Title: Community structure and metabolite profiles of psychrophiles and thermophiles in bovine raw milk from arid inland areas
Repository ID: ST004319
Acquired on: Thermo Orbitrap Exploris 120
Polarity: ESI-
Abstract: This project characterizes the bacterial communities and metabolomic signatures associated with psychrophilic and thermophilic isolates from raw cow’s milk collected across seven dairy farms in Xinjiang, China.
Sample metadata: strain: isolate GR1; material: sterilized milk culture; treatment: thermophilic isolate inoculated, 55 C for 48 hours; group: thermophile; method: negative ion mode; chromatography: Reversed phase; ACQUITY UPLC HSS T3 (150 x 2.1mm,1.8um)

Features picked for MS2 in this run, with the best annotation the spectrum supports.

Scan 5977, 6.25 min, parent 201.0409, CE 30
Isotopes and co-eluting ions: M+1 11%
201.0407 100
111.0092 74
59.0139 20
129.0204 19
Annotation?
Ion formula C8H9O6-; adduct and structure open.
Candidates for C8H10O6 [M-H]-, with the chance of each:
  3-ethoxycarbonylpent-2-enedioic acid, CCOC(=O)C(=CC(=O)O)CC(=O)O, p=0.17
  none of these, p=0.83
Peak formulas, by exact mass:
  m/z 59.0139 C2H3O2-
  m/z 111.0092 C5H3O3- (C3H6O3 lost)
  m/z 129.0204 C5H5O4- (C3H4O2 lost)
  m/z 201.0407 precursor

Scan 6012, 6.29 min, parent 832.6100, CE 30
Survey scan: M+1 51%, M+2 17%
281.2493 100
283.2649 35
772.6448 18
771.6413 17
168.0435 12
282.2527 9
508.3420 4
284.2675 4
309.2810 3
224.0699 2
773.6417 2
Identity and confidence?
[M+HCOO]- of PC 36:1, C44H86NO8P.
Peak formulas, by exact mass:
  m/z 168.0435 C4H11NO4P-
  m/z 281.2493 C18H33O2-
  m/z 283.2649 C18H35O2-
  m/z 508.3420 C25H51NO7P-

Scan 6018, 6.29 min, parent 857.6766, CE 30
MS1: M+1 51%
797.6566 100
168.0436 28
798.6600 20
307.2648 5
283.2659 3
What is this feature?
[M+HCOO]- of SM 42:2;O2, C47H93N2O6P (rule-based lipid annotation).
Peak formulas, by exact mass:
  m/z 168.0436 C4H11NO4P-
  m/z 307.2648 C20H35O2-
  m/z 797.6566 C46H90N2O6P- (C2H4O2 lost)

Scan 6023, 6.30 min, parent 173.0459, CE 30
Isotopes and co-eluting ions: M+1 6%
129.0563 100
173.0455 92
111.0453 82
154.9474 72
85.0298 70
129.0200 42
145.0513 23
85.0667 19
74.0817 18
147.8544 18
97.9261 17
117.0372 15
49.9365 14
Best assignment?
Likely formula C7H10O5 ([M-H]-, ion C7H9O5-).
Candidates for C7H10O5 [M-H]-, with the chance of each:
  2-Oxoheptanedioic acid, O=C(O)CCCCC(=O)C(=O)O, p=0.30
  C=C(C(=O)O)C(O)CCC(=O)O (in silico), p=0.05
  2-(2-oxoethyl)pentanedioic acid, O=CCC(CCC(=O)O)C(=O)O, p=0.04
  O=C(O)CCC1OC(=O)CC1O (in silico), p=0.03
  none of these, p=0.58
Peak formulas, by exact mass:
  m/z 85.0298 C4H5O2- (C3H4O3 lost)
  m/z 85.0667 C5H9O- (C2O4 lost)
  m/z 111.0453 C6H7O2- (CH2O3 lost)
  m/z 129.0200 C5H5O4- (C2H4O lost)
  m/z 129.0563 C6H9O3- (CO2 lost)
  m/z 145.0513 C6H9O4- (CO lost)
  m/z 173.0455 precursor

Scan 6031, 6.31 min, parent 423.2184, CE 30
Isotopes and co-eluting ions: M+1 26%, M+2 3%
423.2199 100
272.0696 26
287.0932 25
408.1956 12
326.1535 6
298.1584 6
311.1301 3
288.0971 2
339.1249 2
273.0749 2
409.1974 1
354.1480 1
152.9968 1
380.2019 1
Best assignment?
Likely formula C26H32O5 ([M-H]-, ion C26H31O5-).
Candidates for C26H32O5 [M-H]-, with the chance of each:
  COc1c(O)c(C=O)c2c(c1C(C)C)C(=O)C1(C)C(CC=C(C)C1CC=C(C)C)C2=O, p=0.09
  COc1c(O)c(C=O)c2c(c1C(C)C)C(=O)C1(C)CC=C(C)C(CC=C(C)C)C1C2=O, p=0.07
  none of these, p=0.84
Peak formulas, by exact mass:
  m/z 272.0696 C15H12O5-•
  m/z 287.0932 C16H15O5-
  m/z 298.1584 C19H22O3-•
  m/z 311.1301 C19H19O4-
  m/z 326.1535 C20H22O4-•
  m/z 339.1249 C20H19O5- (C6H12 lost)
  m/z 408.1956 C25H28O5-•
  m/z 423.2199 precursor

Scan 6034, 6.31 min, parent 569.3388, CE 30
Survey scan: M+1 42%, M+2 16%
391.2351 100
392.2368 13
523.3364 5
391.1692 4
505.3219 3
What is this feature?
Not annotated.

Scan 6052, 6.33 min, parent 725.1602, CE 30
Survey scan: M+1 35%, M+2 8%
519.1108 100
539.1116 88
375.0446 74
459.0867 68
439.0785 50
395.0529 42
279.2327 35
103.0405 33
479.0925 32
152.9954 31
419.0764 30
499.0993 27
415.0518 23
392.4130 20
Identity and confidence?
Unknown.

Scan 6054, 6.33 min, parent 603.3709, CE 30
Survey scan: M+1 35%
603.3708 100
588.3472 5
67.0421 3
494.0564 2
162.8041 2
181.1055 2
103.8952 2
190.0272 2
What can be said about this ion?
Unknown.
